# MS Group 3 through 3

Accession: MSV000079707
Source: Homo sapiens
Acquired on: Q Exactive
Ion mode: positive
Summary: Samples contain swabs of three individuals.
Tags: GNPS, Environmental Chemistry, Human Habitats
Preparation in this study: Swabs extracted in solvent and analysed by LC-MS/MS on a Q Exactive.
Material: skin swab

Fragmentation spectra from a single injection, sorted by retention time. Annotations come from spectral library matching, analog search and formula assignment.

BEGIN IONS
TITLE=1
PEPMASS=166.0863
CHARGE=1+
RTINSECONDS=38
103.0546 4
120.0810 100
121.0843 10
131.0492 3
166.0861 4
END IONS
Composition C9H12NO2+; not identified further. Likely class: Carboxylic acids and derivatives.
Assigned peaks: 120.0810 = C8H10N+ loss of CH2O2 | 166.0861 = precursor

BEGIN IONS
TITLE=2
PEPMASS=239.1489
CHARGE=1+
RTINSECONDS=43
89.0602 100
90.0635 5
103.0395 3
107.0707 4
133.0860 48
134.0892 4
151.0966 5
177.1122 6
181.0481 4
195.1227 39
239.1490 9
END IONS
Composition C10H23O6+; not identified further. Likely class: Organooxygen compounds. May be an in-source fragment.
Assigned peaks: 89.0602 = C4H9O2+ loss of C6H14O4 | 151.0966 = C6H15O4+ loss of C4H8O2 | 177.1122 = C8H17O4+ loss of C2H6O2 | 195.1227 = C8H19O5+ loss of C2H4O | 239.1490 = precursor

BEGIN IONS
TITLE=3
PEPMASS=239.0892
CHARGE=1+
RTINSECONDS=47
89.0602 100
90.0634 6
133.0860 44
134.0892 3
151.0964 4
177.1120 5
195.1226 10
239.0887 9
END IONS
Composition C10H16NaO5+; not identified further. Another ion of the same compound would help confirm this.
Assigned peaks: 89.0602 = C4H9O2+ loss of C6H7NaO3 | 239.0887 = precursor

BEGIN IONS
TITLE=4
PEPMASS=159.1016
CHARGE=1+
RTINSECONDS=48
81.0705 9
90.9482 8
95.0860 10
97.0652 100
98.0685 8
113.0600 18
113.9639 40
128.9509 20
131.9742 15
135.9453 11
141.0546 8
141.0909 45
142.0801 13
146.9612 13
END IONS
Ion C8H15O3+, likely [M+H]+ of C8H14O3; structure open.
Assigned peaks: 81.0705 = C6H9+ loss of C2H6O3 | 95.0860 = C7H11+ loss of CH2O2 + H2O | 97.0652 = C6H9O+ loss of C2H6O2 | 113.0600 = C6H9O2+ loss of C2H6O | 141.0909 = C8H13O2+ loss of H2O

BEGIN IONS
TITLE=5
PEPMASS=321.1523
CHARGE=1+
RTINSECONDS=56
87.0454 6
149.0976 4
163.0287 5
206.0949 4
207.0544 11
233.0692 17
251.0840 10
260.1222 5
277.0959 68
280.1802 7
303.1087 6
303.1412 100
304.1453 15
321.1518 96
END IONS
No confident match or formula.

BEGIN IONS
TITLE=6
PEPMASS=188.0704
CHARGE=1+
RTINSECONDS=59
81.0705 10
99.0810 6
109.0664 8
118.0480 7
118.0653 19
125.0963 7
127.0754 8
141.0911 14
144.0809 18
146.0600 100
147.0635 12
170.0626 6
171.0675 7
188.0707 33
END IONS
Composition C11H10NO2+; not identified further.
Assigned peaks: 118.0653 = C8H8N+ loss of C3H2O2 | 144.0809 = C10H10N+ loss of CO2 | 146.0600 = C9H8NO+ loss of C2H2O | 188.0707 = precursor

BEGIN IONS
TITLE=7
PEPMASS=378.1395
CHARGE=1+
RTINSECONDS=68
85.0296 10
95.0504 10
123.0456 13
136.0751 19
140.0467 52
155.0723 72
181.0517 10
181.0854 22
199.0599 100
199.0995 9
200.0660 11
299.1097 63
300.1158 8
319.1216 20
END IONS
Composition C15H24NO10+; not identified further. Likely class: Tannins.
Assigned peaks: 140.0467 = C7H8O3+• | 155.0723 = C11H9N+• | 181.0854 = C10H13O3+ loss of C5H11NO7 | 199.0599 = C9H11O5+ loss of C6H13NO5

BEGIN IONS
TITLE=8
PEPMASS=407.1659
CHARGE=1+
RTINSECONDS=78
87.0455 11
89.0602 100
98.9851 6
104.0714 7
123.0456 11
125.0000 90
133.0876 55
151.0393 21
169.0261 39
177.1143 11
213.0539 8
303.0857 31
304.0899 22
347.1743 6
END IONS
Ion C14H32O11P+, likely [M+H]+ of C14H31O11P; structure open. Likely class: Organic phosphoric acids and derivatives.
Assigned peaks: 89.0602 = C4H9O2+ | 98.9851 = H4O4P+ | 125.0000 = C2H6O4P+ | 151.0393 = C8H7O3+ | 169.0261 = C4H10O5P+ | 213.0539 = C13H9O3+ loss of CH23O8P | 303.0857 = C9H20O9P+ loss of C5H12O2
Possible structures for C14H31O11P [M+H]+ (probability): O=P(O)(O)OCCOCCOCCOCCOCCOCCOCCO (in silico), p=20% | other, p=80%

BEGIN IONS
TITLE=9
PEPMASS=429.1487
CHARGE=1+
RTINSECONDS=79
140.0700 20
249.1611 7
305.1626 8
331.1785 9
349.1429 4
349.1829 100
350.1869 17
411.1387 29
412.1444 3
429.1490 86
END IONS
Ion C14H31NaO11P+, likely [M+Na]+ of C14H31O11P; structure open. Likely class: Organic phosphoric acids and derivatives. Another ion of the same compound would help confirm this.
Assigned peaks: 249.1611 = C12H26O3P+ loss of C2H5NaO8 | 349.1829 = C14H30NaO8+ loss of HPO3 | 411.1387 = C14H29NaO10P+ loss of H2O | 429.1490 = precursor

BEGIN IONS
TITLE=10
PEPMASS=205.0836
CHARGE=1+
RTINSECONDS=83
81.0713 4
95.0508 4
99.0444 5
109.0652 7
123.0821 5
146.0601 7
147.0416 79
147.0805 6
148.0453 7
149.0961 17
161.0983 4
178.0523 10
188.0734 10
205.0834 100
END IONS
Composition C10H14NaO3+; not identified further. Another ion of the same compound would help confirm this.
Assigned peaks: 99.0444 = C5H7O2+ loss of C5H7NaO | 109.0652 = C7H9O+ loss of C3H5NaO2 | 147.0416 = C7H8NaO2+ loss of C3H6O | 147.0805 = C10H11O+ loss of H3NaO2 | 205.0834 = precursor

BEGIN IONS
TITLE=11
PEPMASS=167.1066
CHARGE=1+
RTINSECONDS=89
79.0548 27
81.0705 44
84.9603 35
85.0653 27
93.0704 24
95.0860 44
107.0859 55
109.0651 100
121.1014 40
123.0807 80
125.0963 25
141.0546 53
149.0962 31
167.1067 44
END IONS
Composition C10H15O2+; not identified further.
Assigned peaks: 79.0548 = C6H7+ loss of C4H8O2 | 81.0705 = C6H9+ loss of C4H6O2 | 85.0653 = C5H9O+ loss of C5H6O | 93.0704 = C7H9+ loss of C3H6O2 | 95.0860 = C7H11+ loss of C3H4O2 | 107.0859 = C8H11+ loss of C2H4O2 | 109.0651 = C7H9O+ loss of C3H6O | 121.1014 = C9H13+ loss of CH2O2 | 123.0807 = C8H11O+ loss of C2H4O | 125.0963 = C8H13O+ loss of C2H2O | 149.0962 = C10H13O+ loss of H2O | 167.1067 = precursor

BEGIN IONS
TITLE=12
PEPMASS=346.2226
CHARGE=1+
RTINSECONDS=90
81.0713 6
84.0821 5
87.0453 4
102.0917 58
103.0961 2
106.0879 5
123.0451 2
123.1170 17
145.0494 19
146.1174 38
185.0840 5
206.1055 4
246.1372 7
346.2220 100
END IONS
Ion C17H32NO6+, likely [M+H]+ of C17H31NO6; structure open.
Assigned peaks: 102.0917 = C5H12NO+ | 123.1170 = C9H15+ | 145.0494 = C6H9O4+ | 146.1174 = C7H16NO2+ | 346.2220 = precursor
Possible structures for C17H31NO6 [M+H]+ (probability): CC1(C)CC(O)CC(C)(C)N1CCOCCOC(=O)CCC(=O)O (in silico), p=15% | other, p=85%

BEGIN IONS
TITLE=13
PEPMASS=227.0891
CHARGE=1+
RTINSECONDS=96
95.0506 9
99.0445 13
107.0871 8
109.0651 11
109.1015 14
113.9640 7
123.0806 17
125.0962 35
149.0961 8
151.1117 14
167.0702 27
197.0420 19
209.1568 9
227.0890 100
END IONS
Ion C9H16NaO5+, likely [M+Na]+ of C9H16O5; structure open. Another ion of the same compound would help confirm this.
Assigned peaks: 99.0445 = C5H7O2+ loss of C4H9NaO3 | 109.0651 = C7H9O+ loss of C2H7NaO4 | 109.1015 = C8H13+ loss of CH3NaO5 | 123.0806 = C8H11O+ loss of CH5NaO4 | 125.0962 = C8H13O+ loss of CH3NaO4 | 167.0702 = C9H11O3+ loss of H5NaO2 | 197.0420 = C7H10NaO5+ loss of C2H6 | 227.0890 = precursor

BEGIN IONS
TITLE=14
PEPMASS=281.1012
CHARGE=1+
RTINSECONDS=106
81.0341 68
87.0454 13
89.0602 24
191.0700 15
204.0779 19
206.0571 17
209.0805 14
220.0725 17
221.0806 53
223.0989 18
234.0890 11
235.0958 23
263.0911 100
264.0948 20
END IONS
Composition C14H17O6+; not identified further.
Assigned peaks: 81.0341 = C5H5O+ | 89.0602 = C4H9O2+ loss of C10H8O4 | 191.0700 = C11H11O3+ loss of C3H6O3 | 204.0779 = C12H12O3+• | 206.0571 = C11H10O4+• | 209.0805 = C11H13O4+ loss of C3H4O2 | 220.0725 = C12H12O4+• | 221.0806 = C12H13O4+ loss of C2H4O2 | 234.0890 = C13H14O4+• | 235.0958 = C13H15O4+ loss of CH2O2 | 263.0911 = C14H15O5+ loss of H2O

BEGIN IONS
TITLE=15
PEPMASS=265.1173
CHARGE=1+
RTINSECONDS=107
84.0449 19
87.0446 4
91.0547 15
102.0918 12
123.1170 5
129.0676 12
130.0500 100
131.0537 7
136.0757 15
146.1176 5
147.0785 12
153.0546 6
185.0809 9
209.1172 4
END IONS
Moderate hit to Phenylacetylglutamine, NC(=O)CCC(NC(=O)Cc1ccccc1)C(=O)O; C13H16N2O4 as [M+H]+. The formula is firmer than the structure. Belongs to Carboxylic acids and derivatives.
Assigned peaks: 84.0449 = C4H6NO+ loss of C9H11NO3 | 91.0547 = C7H7+ loss of C6H10N2O4 | 130.0500 = C5H8NO3+ loss of C8H9NO | 136.0757 = C8H10NO+ loss of C5H7NO3

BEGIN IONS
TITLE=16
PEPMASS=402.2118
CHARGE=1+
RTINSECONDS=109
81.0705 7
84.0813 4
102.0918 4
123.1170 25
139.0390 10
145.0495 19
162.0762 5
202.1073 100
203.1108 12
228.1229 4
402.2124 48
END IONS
Ion C19H32NO8+, likely [M+H]+ of C19H31NO8; structure open. Likely class: Carboxylic acids and derivatives.
Assigned peaks: 81.0705 = C6H9+ | 84.0813 = C5H10N+ | 123.1170 = C9H15+ | 139.0390 = C7H7O3+ | 145.0495 = C6H9O4+ | 162.0762 = C6H12NO4+ | 202.1073 = C9H16NO4+ | 228.1229 = C11H18NO4+ loss of C8H14O4 | 402.2124 = precursor
Possible structures for C19H31NO8 [M+H]+ (probability): CC1(C)CC(OC(=O)CCC(=O)O)CC(C)(C)N1CCOC(=O)CCC(=O)O (in silico), p=22% | other, p=78%

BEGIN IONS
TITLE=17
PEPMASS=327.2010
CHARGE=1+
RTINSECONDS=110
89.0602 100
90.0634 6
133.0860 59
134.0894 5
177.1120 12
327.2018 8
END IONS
Composition C14H31O8+; not identified further. Likely class: Organooxygen compounds.
Assigned peaks: 89.0602 = C4H9O2+ | 177.1120 = C8H17O4+ loss of C6H14O4 | 327.2018 = precursor

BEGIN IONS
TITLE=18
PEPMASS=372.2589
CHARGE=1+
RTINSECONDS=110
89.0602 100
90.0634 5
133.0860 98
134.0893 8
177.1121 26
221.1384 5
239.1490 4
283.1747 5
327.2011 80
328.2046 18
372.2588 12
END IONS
Ion C16H38NO8+, likely [M+NH4]+ of C16H34O8; structure open. Likely class: Organooxygen compounds.
Assigned peaks: 89.0602 = C4H9O2+ | 177.1121 = C8H17O4+ loss of C8H21NO4 | 239.1490 = C10H23O6+ loss of C6H15NO2 | 283.1747 = C12H27O7+ loss of C4H11NO | 327.2011 = C14H31O8+ loss of C2H7N | 372.2588 = precursor
Possible structures for C16H34O8 [M+NH4]+ (probability): CCOCCOCCOCCOCCOCCOCCOCCO, p=20% | other, p=80%

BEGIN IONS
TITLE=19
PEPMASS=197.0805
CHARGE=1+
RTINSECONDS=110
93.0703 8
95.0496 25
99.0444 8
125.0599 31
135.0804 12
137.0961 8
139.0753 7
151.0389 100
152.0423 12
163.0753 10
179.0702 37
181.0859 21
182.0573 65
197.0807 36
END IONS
Composition C10H13O4+; not identified further.
Assigned peaks: 93.0703 = C7H9+ loss of C3H4O4 | 95.0496 = C6H7O+ loss of C4H6O3 | 99.0444 = C5H7O2+ loss of C5H6O2 | 125.0599 = C7H9O2+ loss of C3H4O2 | 135.0804 = C9H11O+ loss of CH2O3 | 139.0753 = C8H11O2+ loss of C2H2O2 | 151.0389 = C8H7O3+ loss of C2H6O | 179.0702 = C10H11O3+ loss of H2O | 182.0573 = C9H10O4+• | 197.0807 = precursor

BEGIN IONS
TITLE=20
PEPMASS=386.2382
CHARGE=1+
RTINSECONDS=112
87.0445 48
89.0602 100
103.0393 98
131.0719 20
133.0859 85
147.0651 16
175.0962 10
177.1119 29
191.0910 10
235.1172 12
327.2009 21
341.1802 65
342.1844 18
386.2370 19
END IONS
Ion C16H36NO9+, likely [M+NH4]+ of C16H32O9; structure open.
Assigned peaks: 87.0445 = C4H7O2+ | 89.0602 = C4H9O2+ | 103.0393 = C4H7O3+ | 147.0651 = C6H11O4+ | 175.0962 = C8H15O4+ | 177.1119 = C8H17O4+ | 191.0910 = C8H15O5+ loss of C8H21NO4 | 327.2009 = C14H31O8+ loss of C2H5NO | 341.1802 = C14H29O9+ loss of C2H7N | 386.2370 = precursor
Possible structures for C16H32O9 [M+NH4]+ (probability): CCOC(=O)COCCOCCOCCOCCOCCOCCO, p=14% | other, p=86%
